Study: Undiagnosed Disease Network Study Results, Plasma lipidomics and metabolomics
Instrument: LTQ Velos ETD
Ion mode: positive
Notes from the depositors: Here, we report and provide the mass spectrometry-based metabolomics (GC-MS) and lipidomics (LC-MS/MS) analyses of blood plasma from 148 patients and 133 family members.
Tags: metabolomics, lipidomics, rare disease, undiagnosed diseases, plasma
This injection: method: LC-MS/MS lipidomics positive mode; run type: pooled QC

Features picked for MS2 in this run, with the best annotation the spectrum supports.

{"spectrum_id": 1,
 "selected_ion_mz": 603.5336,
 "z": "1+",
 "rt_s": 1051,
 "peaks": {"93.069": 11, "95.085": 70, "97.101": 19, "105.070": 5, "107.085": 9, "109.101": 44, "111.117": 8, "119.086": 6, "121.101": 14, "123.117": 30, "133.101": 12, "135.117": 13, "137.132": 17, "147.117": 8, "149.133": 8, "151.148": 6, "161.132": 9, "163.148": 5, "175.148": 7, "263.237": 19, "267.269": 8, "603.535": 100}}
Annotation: Ion C39H71O4+, likely [M+H-H2O]+ of C39H72O5; structure open. Likely class: Glycerolipids.
Peaks: 93.069 = C7H9+; 95.085 = C7H11+; 97.101 = C7H13+; 105.070 = C8H9+; 107.085 = C8H11+; 109.101 = C8H13+; 111.117 = C8H15+; 119.086 = C9H11+; 121.101 = C9H13+; 123.117 = C9H15+; 133.101 = C10H13+; 135.117 = C10H15+; 137.132 = C10H17+; 147.117 = C11H15+; 149.133 = C11H17+; 151.148 = C11H19+; 161.132 = C12H17+; 163.148 = C12H19+; 175.148 = C13H19+; 263.237 = C18H31O+; 267.269 = C18H35O+; 603.535 = precursor

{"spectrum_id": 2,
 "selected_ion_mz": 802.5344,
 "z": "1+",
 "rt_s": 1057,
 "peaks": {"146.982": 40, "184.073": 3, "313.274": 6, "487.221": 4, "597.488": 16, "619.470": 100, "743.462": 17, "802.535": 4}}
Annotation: Ion C44H78NNaO8P+, likely [M+Na]+ of C44H78NO8P; structure open. Likely class: Glycerophospholipids.
Peaks: 146.982 = C2H5NaO4P+; 313.274 = C19H37O3+; 597.488 = C39H65O4+; 743.462 = C41H69NaO8P+; 802.535 = precursor

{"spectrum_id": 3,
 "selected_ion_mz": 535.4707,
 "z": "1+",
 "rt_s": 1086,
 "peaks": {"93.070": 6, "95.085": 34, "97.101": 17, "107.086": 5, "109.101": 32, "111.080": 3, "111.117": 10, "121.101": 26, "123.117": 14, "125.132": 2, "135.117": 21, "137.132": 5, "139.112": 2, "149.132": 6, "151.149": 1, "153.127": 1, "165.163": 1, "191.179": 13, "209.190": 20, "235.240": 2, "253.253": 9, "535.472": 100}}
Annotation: The ion is C34H63O4+. Likely class: Glycerolipids.
Peaks: 93.070 = C7H9+; 95.085 = C7H11+; 97.101 = C7H13+; 107.086 = C8H11+; 109.101 = C8H13+; 111.080 = C7H11O+; 111.117 = C8H15+; 121.101 = C9H13+; 123.117 = C9H15+; 125.132 = C9H17+; 135.117 = C10H15+; 137.132 = C10H17+; 139.112 = C9H15O+; 149.132 = C11H17+; 151.149 = C11H19+; 191.179 = C14H23+; 209.190 = C14H25O+; 253.253 = C17H33O+; 535.472 = precursor

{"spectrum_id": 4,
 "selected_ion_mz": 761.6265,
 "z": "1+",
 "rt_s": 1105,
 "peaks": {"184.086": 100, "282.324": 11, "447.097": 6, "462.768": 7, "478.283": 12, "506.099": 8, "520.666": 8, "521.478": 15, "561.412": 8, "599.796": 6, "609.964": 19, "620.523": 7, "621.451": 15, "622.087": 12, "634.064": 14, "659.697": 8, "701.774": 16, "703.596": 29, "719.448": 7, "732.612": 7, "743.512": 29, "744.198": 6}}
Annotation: Not annotated.

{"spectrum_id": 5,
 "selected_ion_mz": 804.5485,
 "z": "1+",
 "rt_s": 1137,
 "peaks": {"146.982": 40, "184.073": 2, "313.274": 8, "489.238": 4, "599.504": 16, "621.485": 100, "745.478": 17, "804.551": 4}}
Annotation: Ion C44H80NNaO8P+, likely [M+Na]+ of C44H80NO8P; structure open. Likely class: Glycerophospholipids.
Peaks: 146.982 = C2H5NaO4P+; 313.274 = C19H37O3+; 489.238 = C25H39NaO6P+; 599.504 = C39H67O4+; 745.478 = C41H71NaO8P+; 804.551 = precursor

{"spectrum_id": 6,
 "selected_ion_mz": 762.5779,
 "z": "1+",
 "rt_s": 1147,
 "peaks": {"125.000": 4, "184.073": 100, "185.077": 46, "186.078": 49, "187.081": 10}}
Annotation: Unknown.

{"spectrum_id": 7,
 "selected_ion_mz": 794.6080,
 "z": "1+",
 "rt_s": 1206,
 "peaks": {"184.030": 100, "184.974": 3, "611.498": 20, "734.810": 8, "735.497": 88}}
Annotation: No confident match or formula.

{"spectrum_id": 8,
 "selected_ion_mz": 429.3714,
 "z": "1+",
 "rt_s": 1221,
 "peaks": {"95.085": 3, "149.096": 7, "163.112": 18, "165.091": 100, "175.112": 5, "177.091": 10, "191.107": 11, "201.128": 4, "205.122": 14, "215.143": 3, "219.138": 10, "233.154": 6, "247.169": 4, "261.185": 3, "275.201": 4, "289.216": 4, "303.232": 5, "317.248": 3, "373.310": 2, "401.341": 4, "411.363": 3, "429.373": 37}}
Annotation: The ion is C29H49O2+. Likely class: Prenol lipids.
Peaks: 149.096 = C10H13O+; 163.112 = C11H15O+; 165.091 = C10H13O2+; 175.112 = C12H15O+; 177.091 = C11H13O2+; 191.107 = C12H15O2+; 205.122 = C13H17O2+; 219.138 = C14H19O2+; 233.154 = C15H21O2+; 289.216 = C19H29O2+; 303.232 = C20H31O2+; 401.341 = C27H45O2+; 429.373 = precursor
